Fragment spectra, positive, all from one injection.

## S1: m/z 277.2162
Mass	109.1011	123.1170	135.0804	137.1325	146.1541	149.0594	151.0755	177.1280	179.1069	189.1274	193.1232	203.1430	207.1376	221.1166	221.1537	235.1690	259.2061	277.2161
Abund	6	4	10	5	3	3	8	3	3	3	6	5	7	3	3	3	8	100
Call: Ion formula C18H29O2+; adduct and structure open. Retention time: 19.0 min.
Peak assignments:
- m/z 109.1011 C8H13+
- m/z 123.1170 C9H15+
- m/z 135.0804 C9H11O+
- m/z 137.1325 C10H17+
- m/z 149.0594 C9H9O2+
- m/z 151.0755 C9H11O2+
- m/z 177.1280 C12H17O+
- m/z 179.1069 C11H15O2+
- m/z 189.1274 C13H17O+
- m/z 193.1232 C12H17O2+
- m/z 203.1430 C14H19O+
- m/z 207.1376 C13H19O2+
- m/z 221.1537 C14H21O2+
- m/z 235.1690 C15H23O2+
- m/z 259.2061 C18H27O+
- m/z 277.2161 C18H29O2+ (precursor)

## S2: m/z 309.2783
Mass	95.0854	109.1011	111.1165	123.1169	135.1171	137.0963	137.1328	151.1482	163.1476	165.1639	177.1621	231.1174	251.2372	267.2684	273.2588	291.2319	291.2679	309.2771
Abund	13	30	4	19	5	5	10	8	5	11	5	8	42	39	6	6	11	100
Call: Ion formula C20H37O2+; adduct and structure open. Retention time: 19.6 min.
Peak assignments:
- m/z 95.0854 C7H11+
- m/z 109.1011 C8H13+
- m/z 111.1165 C8H15+
- m/z 123.1169 C9H15+
- m/z 135.1171 C10H15+
- m/z 137.0963 C9H13O+
- m/z 137.1328 C10H17+
- m/z 151.1482 C11H19+
- m/z 163.1476 C12H19+
- m/z 165.1639 C12H21+
- m/z 251.2372 C17H31O+
- m/z 267.2684 C18H35O+
- m/z 273.2588 C20H33+
- m/z 291.2679 C20H35O+
- m/z 309.2771 C20H37O2+ (precursor)

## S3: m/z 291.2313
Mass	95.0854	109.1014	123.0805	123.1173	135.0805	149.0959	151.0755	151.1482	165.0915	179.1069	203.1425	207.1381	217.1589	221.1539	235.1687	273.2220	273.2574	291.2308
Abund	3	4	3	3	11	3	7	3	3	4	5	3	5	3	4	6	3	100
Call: Ion formula C19H31O2+; adduct and structure open. Retention time: 21.2 min.
Peak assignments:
- m/z 95.0854 C7H11+
- m/z 109.1014 C8H13+
- m/z 123.0805 C8H11O+
- m/z 123.1173 C9H15+
- m/z 135.0805 C9H11O+
- m/z 149.0959 C10H13O+
- m/z 151.0755 C9H11O2+
- m/z 151.1482 C11H19+
- m/z 165.0915 C10H13O2+
- m/z 179.1069 C11H15O2+
- m/z 203.1425 C14H19O+
- m/z 207.1381 C13H19O2+
- m/z 217.1589 C15H21O+
- m/z 221.1539 C14H21O2+
- m/z 235.1687 C15H23O2+
- m/z 273.2220 C19H29O+
- m/z 291.2308 C19H31O2+ (precursor)

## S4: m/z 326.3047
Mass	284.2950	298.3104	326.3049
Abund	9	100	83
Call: Ion formula C20H40NO2+; adduct and structure open. Retention time: 20.6 min.
Peak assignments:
- m/z 284.2950 C18H38NO+
- m/z 298.3104 C19H40NO+
- m/z 326.3049 C20H40NO2+ (precursor)

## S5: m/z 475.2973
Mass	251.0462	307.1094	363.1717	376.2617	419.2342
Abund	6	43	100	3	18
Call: Likely formula C28H43O4P ([M+H]+, ion C28H44O4P+). Class: Organic phosphoric acids and derivatives. Retention time: 17.8 min.
Structure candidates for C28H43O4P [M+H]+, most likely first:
- bis(2,4-ditert-butylphenyl) hydrogen phosphate, CC(C)(C)c1ccc(OP(=O)(O)Oc2ccc(C(C)(C)C)cc2C(C)(C)C)c(C(C)(C)C)c1: 0.35
- something else: 0.65
Peak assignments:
- m/z 251.0462 C12H12O4P+
- m/z 307.1094 C16H20O4P+
- m/z 363.1717 C20H28O4P+
- m/z 419.2342 C24H36O4P+

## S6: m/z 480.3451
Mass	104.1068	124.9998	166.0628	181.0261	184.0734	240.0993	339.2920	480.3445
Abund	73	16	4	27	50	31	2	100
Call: Likely formula C24H50NO6P ([M+H]+, ion C24H51NO6P+). Class: Glycerophospholipids. Retention time: 21.7 min.
Peak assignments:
- m/z 104.1068 C5H14NO+
- m/z 124.9998 C2H6O4P+
- m/z 166.0628 C5H13NO3P+
- m/z 181.0261 C5H10O5P+
- m/z 184.0734 C5H15NO4P+
- m/z 240.0993 C8H19NO5P+
- m/z 480.3445 C24H51NO6P+ (precursor)

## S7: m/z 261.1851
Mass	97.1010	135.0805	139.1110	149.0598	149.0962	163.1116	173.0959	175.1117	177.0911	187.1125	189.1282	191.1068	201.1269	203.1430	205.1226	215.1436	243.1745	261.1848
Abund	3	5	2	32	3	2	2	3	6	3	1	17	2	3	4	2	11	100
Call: Likely formula C17H24O2 ([M+H]+, ion C17H25O2+). Retention time: 16.9 min.
Peak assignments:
- m/z 97.1010 C7H13+
- m/z 135.0805 C9H11O+
- m/z 139.1110 C9H15O+
- m/z 149.0598 C9H9O2+
- m/z 149.0962 C10H13O+
- m/z 163.1116 C11H15O+
- m/z 173.0959 C12H13O+
- m/z 175.1117 C12H15O+
- m/z 177.0911 C11H13O2+
- m/z 187.1125 C13H15O+
- m/z 189.1282 C13H17O+
- m/z 191.1068 C12H15O2+
- m/z 201.1269 C14H17O+
- m/z 203.1430 C14H19O+
- m/z 205.1226 C13H17O2+
- m/z 215.1436 C15H19O+
- m/z 243.1745 C17H23O+
- m/z 261.1848 C17H25O2+ (precursor)

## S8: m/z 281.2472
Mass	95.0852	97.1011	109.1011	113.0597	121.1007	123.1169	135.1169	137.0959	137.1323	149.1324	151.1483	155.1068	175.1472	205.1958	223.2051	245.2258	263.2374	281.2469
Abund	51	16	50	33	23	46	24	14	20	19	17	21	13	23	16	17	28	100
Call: Ion formula C18H33O2+; adduct and structure open. Retention time: 18.1 min.
Peak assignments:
- m/z 95.0852 C7H11+
- m/z 97.1011 C7H13+
- m/z 109.1011 C8H13+
- m/z 113.0597 C6H9O2+
- m/z 121.1007 C9H13+
- m/z 123.1169 C9H15+
- m/z 135.1169 C10H15+
- m/z 137.0959 C9H13O+
- m/z 137.1323 C10H17+
- m/z 149.1324 C11H17+
- m/z 151.1483 C11H19+
- m/z 155.1068 C9H15O2+
- m/z 205.1958 C15H25+
- m/z 223.2051 C15H27O+
- m/z 245.2258 C18H29+
- m/z 263.2374 C18H31O+
- m/z 281.2469 C18H33O2+ (precursor)

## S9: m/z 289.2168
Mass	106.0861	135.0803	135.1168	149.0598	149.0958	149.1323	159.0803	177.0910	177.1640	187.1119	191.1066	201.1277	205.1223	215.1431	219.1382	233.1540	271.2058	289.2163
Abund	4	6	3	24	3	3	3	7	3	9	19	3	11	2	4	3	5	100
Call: Ion formula C19H29O2+; adduct and structure open. Retention time: 21.4 min.
Peak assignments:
- m/z 135.0803 C9H11O+
- m/z 135.1168 C10H15+
- m/z 149.0598 C9H9O2+
- m/z 149.0958 C10H13O+
- m/z 149.1323 C11H17+
- m/z 159.0803 C11H11O+
- m/z 177.0910 C11H13O2+
- m/z 177.1640 C13H21+
- m/z 187.1119 C13H15O+
- m/z 191.1066 C12H15O2+
- m/z 201.1277 C14H17O+
- m/z 205.1223 C13H17O2+
- m/z 215.1431 C15H19O+
- m/z 219.1382 C14H19O2+
- m/z 233.1540 C15H21O2+
- m/z 271.2058 C19H27O+
- m/z 289.2163 C19H29O2+ (precursor)

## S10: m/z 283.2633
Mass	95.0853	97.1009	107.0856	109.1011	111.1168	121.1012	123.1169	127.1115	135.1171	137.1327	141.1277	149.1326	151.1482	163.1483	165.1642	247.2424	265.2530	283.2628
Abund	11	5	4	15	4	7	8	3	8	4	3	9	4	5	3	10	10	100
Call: Likely formula C18H34O2 ([M+H]+, ion C18H35O2+). Retention time: 21.2 min.
Peak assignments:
- m/z 95.0853 C7H11+
- m/z 97.1009 C7H13+
- m/z 107.0856 C8H11+
- m/z 109.1011 C8H13+
- m/z 111.1168 C8H15+
- m/z 121.1012 C9H13+
- m/z 123.1169 C9H15+
- m/z 127.1115 C8H15O+
- m/z 135.1171 C10H15+
- m/z 137.1327 C10H17+
- m/z 141.1277 C9H17O+
- m/z 149.1326 C11H17+
- m/z 151.1482 C11H19+
- m/z 165.1642 C12H21+
- m/z 247.2424 C18H31+
- m/z 265.2530 C18H33O+
- m/z 283.2628 C18H35O2+ (precursor)

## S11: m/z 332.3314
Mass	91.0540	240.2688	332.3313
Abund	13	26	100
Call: Benzyl-dimethyl-tetradecylammonium, CCCCCCCCCCCCCC[N+](C)(C)Cc1ccccc1 or a close isomer (C23H42N, [M]+). Retention time: 19.2 min.
Structure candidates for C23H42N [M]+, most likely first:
- Benzyl-dimethyl-tetradecylammonium, CCCCCCCCCCCCCC[N+](C)(C)Cc1ccccc1: 0.97
- something else: 0.03
Peak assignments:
- m/z 91.0540 C7H7+
- m/z 240.2688 C16H34N+
- m/z 332.3313 C23H42N+ (precursor)

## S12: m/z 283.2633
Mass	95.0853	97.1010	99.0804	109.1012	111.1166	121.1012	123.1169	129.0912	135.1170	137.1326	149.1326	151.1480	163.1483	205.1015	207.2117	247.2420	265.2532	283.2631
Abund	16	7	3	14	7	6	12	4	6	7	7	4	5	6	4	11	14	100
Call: Likely formula C18H34O2 ([M+H]+, ion C18H35O2+). Retention time: 19.9 min.
Peak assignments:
- m/z 95.0853 C7H11+
- m/z 97.1010 C7H13+
- m/z 99.0804 C6H11O+
- m/z 109.1012 C8H13+
- m/z 111.1166 C8H15+
- m/z 121.1012 C9H13+
- m/z 123.1169 C9H15+
- m/z 129.0912 C7H13O2+
- m/z 135.1170 C10H15+
- m/z 137.1326 C10H17+
- m/z 149.1326 C11H17+
- m/z 151.1480 C11H19+
- m/z 207.2117 C15H27+
- m/z 247.2420 C18H31+
- m/z 265.2532 C18H33O+
- m/z 283.2631 C18H35O2+ (precursor)

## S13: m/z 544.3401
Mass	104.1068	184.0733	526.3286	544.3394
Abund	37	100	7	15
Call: LPC 20:4, C28H50NO7P, [M+H]+; lysophosphatidylcholine by its class-specific fragments. Retention time: 16.8 min.
Peak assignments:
- m/z 104.1068 C5H14NO+
- m/z 184.0733 C5H15NO4P+
- m/z 526.3286 C28H49NO6P+
- m/z 544.3394 C28H51NO7P+ (precursor)

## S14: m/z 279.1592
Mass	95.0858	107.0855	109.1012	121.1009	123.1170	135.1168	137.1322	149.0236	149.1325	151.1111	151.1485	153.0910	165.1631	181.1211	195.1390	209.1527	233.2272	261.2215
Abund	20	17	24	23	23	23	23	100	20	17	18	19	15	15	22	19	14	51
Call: Likely formula C16H22O4 ([M+H]+, ion C16H23O4+). Class: Benzene and substituted derivatives. Retention time: 19.3 min.
Structure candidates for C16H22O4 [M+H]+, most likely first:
- Dibutyl phthalate, CCCCOC(=O)c1ccccc1C(=O)OCCCC: 0.17
- Diisobutyl phthalate, CC(C)COC(=O)c1ccccc1C(=O)OCC(C)C: 0.11
- MEHP, CCCCC(CC)COC(=O)c1ccccc1C(=O)O: 0.09
- Octyl hydrogen phthalate, CCCCCCCCOC(=O)c1ccccc1C(=O)O: 0.08
- Di-tert-butyl phthalate, CC(C)(C)OC(=O)c1ccccc1C(=O)OC(C)(C)C: 0.04
- something else: 0.51
Peak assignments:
- m/z 95.0858 C7H11+
- m/z 107.0855 C8H11+
- m/z 109.1012 C8H13+
- m/z 121.1009 C9H13+
- m/z 123.1170 C9H15+
- m/z 135.1168 C10H15+
- m/z 137.1322 C10H17+
- m/z 149.0236 C8H5O3+
- m/z 149.1325 C11H17+
- m/z 151.1111 C10H15O+
- m/z 151.1485 C11H19+
- m/z 153.0910 C9H13O2+
- m/z 165.1631 C12H21+
- m/z 209.1527 C13H21O2+

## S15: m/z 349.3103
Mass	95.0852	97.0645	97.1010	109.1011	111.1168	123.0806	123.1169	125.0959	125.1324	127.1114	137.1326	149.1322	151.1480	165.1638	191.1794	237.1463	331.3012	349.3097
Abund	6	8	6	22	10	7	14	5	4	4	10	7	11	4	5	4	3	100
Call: Ion formula C23H41O2+; adduct and structure open. Retention time: 17.2 min.
Peak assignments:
- m/z 95.0852 C7H11+
- m/z 97.0645 C6H9O+
- m/z 97.1010 C7H13+
- m/z 109.1011 C8H13+
- m/z 111.1168 C8H15+
- m/z 123.0806 C8H11O+
- m/z 123.1169 C9H15+
- m/z 125.0959 C8H13O+
- m/z 125.1324 C9H17+
- m/z 127.1114 C8H15O+
- m/z 137.1326 C10H17+
- m/z 149.1322 C11H17+
- m/z 151.1480 C11H19+
- m/z 165.1638 C12H21+
- m/z 191.1794 C14H23+
- m/z 349.3097 C23H41O2+ (precursor)

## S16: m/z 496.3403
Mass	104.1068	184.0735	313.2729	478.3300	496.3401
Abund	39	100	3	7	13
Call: [M+H]+ of LPC 16:0, C24H50NO7P (rule-based lipid annotation). The spectrum gives chain length, not branching or attachment site. Retention time: 21.1 min.
Peak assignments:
- m/z 104.1068 C5H14NO+
- m/z 184.0735 C5H15NO4P+
- m/z 478.3300 C24H49NO6P+
- m/z 496.3401 C24H51NO7P+ (precursor)

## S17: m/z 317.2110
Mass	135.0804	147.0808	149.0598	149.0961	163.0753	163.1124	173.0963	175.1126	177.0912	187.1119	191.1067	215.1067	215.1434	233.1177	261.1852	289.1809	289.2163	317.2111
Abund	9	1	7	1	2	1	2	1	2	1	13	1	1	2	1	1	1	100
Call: Ion formula C20H29O3+; adduct and structure open. Retention time: 20.3 min.
Peak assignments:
- m/z 135.0804 C9H11O+
- m/z 147.0808 C10H11O+
- m/z 149.0598 C9H9O2+
- m/z 149.0961 C10H13O+
- m/z 163.0753 C10H11O2+
- m/z 163.1124 C11H15O+
- m/z 173.0963 C12H13O+
- m/z 175.1126 C12H15O+
- m/z 177.0912 C11H13O2+
- m/z 187.1119 C13H15O+
- m/z 191.1067 C12H15O2+
- m/z 215.1067 C14H15O2+
- m/z 215.1434 C15H19O+
- m/z 233.1177 C14H17O3+
- m/z 261.1852 C17H25O2+
- m/z 289.1809 C18H25O3+
- m/z 289.2163 C19H29O2+
- m/z 317.2111 C20H29O3+ (precursor)

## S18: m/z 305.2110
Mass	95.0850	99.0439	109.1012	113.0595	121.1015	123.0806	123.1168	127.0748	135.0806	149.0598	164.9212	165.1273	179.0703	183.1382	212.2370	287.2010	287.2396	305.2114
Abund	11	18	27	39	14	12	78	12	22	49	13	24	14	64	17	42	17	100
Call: Ion formula C19H29O3+; adduct and structure open. Retention time: 16.4 min.
Peak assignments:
- m/z 95.0850 C7H11+
- m/z 99.0439 C5H7O2+
- m/z 109.1012 C8H13+
- m/z 113.0595 C6H9O2+
- m/z 121.1015 C9H13+
- m/z 123.0806 C8H11O+
- m/z 123.1168 C9H15+
- m/z 127.0748 C7H11O2+
- m/z 135.0806 C9H11O+
- m/z 149.0598 C9H9O2+
- m/z 165.1273 C11H17O+
- m/z 179.0703 C10H11O3+
- m/z 183.1382 C11H19O2+
- m/z 287.2010 C19H27O2+
- m/z 305.2114 C19H29O3+ (precursor)

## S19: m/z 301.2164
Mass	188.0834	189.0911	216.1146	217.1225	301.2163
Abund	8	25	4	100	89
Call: Ion formula C20H29O2+; adduct and structure open. Retention time: 18.8 min.
Peak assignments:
- m/z 189.0911 C12H13O2+
- m/z 217.1225 C14H17O2+
- m/z 301.2163 C20H29O2+ (precursor)

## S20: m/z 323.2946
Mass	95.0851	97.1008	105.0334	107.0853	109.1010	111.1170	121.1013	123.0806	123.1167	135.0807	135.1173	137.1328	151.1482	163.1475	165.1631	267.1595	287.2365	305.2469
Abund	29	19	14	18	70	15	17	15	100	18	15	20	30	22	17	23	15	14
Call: Ion formula C21H39O2+; adduct and structure open. Retention time: 17.8 min.
Peak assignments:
- m/z 95.0851 C7H11+
- m/z 97.1008 C7H13+
- m/z 107.0853 C8H11+
- m/z 109.1010 C8H13+
- m/z 111.1170 C8H15+
- m/z 121.1013 C9H13+
- m/z 123.0806 C8H11O+
- m/z 123.1167 C9H15+
- m/z 135.0807 C9H11O+
- m/z 135.1173 C10H15+
- m/z 137.1328 C10H17+
- m/z 151.1482 C11H19+
- m/z 163.1475 C12H19+
- m/z 165.1631 C12H21+

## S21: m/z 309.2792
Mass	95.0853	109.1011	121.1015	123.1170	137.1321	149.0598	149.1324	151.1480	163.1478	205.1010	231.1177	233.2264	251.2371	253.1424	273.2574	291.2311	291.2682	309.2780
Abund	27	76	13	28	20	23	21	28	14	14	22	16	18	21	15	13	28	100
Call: Ion formula C20H37O2+; adduct and structure open. Retention time: 17.7 min.
Peak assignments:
- m/z 95.0853 C7H11+
- m/z 109.1011 C8H13+
- m/z 121.1015 C9H13+
- m/z 123.1170 C9H15+
- m/z 137.1321 C10H17+
- m/z 149.1324 C11H17+
- m/z 151.1480 C11H19+
- m/z 163.1478 C12H19+
- m/z 233.2264 C17H29+
- m/z 251.2371 C17H31O+
- m/z 273.2574 C20H33+
- m/z 291.2682 C20H35O+
- m/z 309.2780 C20H37O2+ (precursor)

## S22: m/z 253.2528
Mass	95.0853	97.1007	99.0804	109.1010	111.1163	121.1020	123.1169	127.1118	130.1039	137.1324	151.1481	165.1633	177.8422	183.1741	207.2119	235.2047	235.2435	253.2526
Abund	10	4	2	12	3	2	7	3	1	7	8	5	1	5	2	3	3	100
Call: Ion formula C17H33O+; adduct and structure open. Retention time: 19.6 min.
Peak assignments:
- m/z 95.0853 C7H11+
- m/z 97.1007 C7H13+
- m/z 99.0804 C6H11O+
- m/z 109.1010 C8H13+
- m/z 111.1163 C8H15+
- m/z 121.1020 C9H13+
- m/z 123.1169 C9H15+
- m/z 127.1118 C8H15O+
- m/z 137.1324 C10H17+
- m/z 151.1481 C11H19+
- m/z 165.1633 C12H21+
- m/z 183.1741 C12H23O+
- m/z 253.2526 C17H33O+ (precursor)

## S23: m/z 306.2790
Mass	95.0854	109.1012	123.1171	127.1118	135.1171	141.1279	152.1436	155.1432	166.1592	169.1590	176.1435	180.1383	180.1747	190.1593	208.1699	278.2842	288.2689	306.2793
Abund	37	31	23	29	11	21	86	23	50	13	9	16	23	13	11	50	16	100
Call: Ion formula C20H36NO+; adduct and structure open. Retention time: 21.1 min.
Peak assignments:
- m/z 95.0854 C7H11+
- m/z 109.1012 C8H13+
- m/z 123.1171 C9H15+
- m/z 127.1118 C8H15O+
- m/z 135.1171 C10H15+
- m/z 141.1279 C9H17O+
- m/z 152.1436 C10H18N+
- m/z 155.1432 C10H19O+
- m/z 166.1592 C11H20N+
- m/z 169.1590 C11H21O+
- m/z 176.1435 C12H18N+
- m/z 180.1383 C11H18NO+
- m/z 180.1747 C12H22N+
- m/z 190.1593 C13H20N+
- m/z 208.1699 C13H22NO+
- m/z 278.2842 C19H36N+
- m/z 288.2689 C20H34N+
- m/z 306.2793 C20H36NO+ (precursor)

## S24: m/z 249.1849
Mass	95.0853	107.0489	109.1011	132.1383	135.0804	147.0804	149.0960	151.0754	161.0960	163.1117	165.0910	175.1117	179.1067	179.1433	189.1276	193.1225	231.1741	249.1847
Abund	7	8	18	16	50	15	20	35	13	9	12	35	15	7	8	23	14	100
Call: Likely formula C16H24O2 ([M+H]+, ion C16H25O2+). Retention time: 20.3 min.
Peak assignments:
- m/z 95.0853 C7H11+
- m/z 107.0489 C7H7O+
- m/z 109.1011 C8H13+
- m/z 135.0804 C9H11O+
- m/z 147.0804 C10H11O+
- m/z 149.0960 C10H13O+
- m/z 151.0754 C9H11O2+
- m/z 161.0960 C11H13O+
- m/z 163.1117 C11H15O+
- m/z 165.0910 C10H13O2+
- m/z 175.1117 C12H15O+
- m/z 179.1067 C11H15O2+
- m/z 179.1433 C12H19O+
- m/z 189.1276 C13H17O+
- m/z 193.1225 C12H17O2+
- m/z 231.1741 C16H23O+
- m/z 249.1847 C16H25O2+ (precursor)

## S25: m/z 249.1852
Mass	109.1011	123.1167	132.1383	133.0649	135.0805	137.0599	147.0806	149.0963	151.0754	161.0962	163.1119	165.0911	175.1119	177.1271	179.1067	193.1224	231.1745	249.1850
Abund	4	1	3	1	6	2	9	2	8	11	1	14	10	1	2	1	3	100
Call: Likely formula C16H24O2 ([M+H]+, ion C16H25O2+). Retention time: 17.6 min.
Peak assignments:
- m/z 109.1011 C8H13+
- m/z 123.1167 C9H15+
- m/z 133.0649 C9H9O+
- m/z 135.0805 C9H11O+
- m/z 137.0599 C8H9O2+
- m/z 147.0806 C10H11O+
- m/z 149.0963 C10H13O+
- m/z 151.0754 C9H11O2+
- m/z 161.0962 C11H13O+
- m/z 163.1119 C11H15O+
- m/z 165.0911 C10H13O2+
- m/z 175.1119 C12H15O+
- m/z 177.1271 C12H17O+
- m/z 179.1067 C11H15O2+
- m/z 193.1224 C12H17O2+
- m/z 231.1745 C16H23O+
- m/z 249.1850 C16H25O2+ (precursor)

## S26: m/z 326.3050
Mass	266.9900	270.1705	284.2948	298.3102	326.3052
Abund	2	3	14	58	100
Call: Ion formula C20H40NO2+; adduct and structure open. Possibly formed in the source. Retention time: 18.1 min.
Peak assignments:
- m/z 284.2948 C18H38NO+
- m/z 298.3102 C19H40NO+
- m/z 326.3052 C20H40NO2+ (precursor)

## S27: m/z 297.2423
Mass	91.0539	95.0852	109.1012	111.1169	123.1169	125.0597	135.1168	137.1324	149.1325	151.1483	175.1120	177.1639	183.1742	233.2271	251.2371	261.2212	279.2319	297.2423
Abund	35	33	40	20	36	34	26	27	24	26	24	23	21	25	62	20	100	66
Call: Ion formula C18H33O3+; adduct and structure open. Retention time: 17.2 min.
Peak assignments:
- m/z 91.0539 C7H7+
- m/z 95.0852 C7H11+
- m/z 109.1012 C8H13+
- m/z 111.1169 C8H15+
- m/z 123.1169 C9H15+
- m/z 125.0597 C7H9O2+
- m/z 135.1168 C10H15+
- m/z 137.1324 C10H17+
- m/z 149.1325 C11H17+
- m/z 151.1483 C11H19+
- m/z 177.1639 C13H21+
- m/z 183.1742 C12H23O+
- m/z 233.2271 C17H29+
- m/z 251.2371 C17H31O+
- m/z 261.2212 C18H29O+
- m/z 279.2319 C18H31O2+
- m/z 297.2423 C18H33O3+ (precursor)

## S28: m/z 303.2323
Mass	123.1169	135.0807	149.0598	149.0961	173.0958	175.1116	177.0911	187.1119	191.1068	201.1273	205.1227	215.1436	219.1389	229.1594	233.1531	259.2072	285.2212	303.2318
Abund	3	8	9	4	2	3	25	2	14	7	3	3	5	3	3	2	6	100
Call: Ion formula C20H31O2+; adduct and structure open. Retention time: 20.6 min.
Peak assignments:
- m/z 123.1169 C9H15+
- m/z 135.0807 C9H11O+
- m/z 149.0598 C9H9O2+
- m/z 149.0961 C10H13O+
- m/z 173.0958 C12H13O+
- m/z 175.1116 C12H15O+
- m/z 177.0911 C11H13O2+
- m/z 187.1119 C13H15O+
- m/z 191.1068 C12H15O2+
- m/z 201.1273 C14H17O+
- m/z 205.1227 C13H17O2+
- m/z 215.1436 C15H19O+
- m/z 219.1389 C14H19O2+
- m/z 229.1594 C16H21O+
- m/z 233.1531 C15H21O2+
- m/z 285.2212 C20H29O+
- m/z 303.2318 C20H31O2+ (precursor)

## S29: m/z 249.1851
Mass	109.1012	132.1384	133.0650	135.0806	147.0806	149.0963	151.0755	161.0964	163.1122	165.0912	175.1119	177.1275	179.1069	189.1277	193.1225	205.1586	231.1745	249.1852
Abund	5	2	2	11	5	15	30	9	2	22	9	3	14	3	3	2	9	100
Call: Likely formula C16H24O2 ([M+H]+, ion C16H25O2+). Retention time: 16.6 min.
Peak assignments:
- m/z 109.1012 C8H13+
- m/z 133.0650 C9H9O+
- m/z 135.0806 C9H11O+
- m/z 147.0806 C10H11O+
- m/z 149.0963 C10H13O+
- m/z 151.0755 C9H11O2+
- m/z 161.0964 C11H13O+
- m/z 163.1122 C11H15O+
- m/z 165.0912 C10H13O2+
- m/z 175.1119 C12H15O+
- m/z 177.1275 C12H17O+
- m/z 179.1069 C11H15O2+
- m/z 189.1277 C13H17O+
- m/z 193.1225 C12H17O2+
- m/z 205.1586 C14H21O+
- m/z 231.1745 C16H23O+
- m/z 249.1852 C16H25O2+ (precursor)

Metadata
Sample origin: Homo sapiens
Mass spectrometer: LTQ Orbitrap Velos
Material: primary lung fibroblasts
Method: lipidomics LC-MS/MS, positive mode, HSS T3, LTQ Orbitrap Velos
Treatment: icMERS-CoV infection
Time: 0 h
Data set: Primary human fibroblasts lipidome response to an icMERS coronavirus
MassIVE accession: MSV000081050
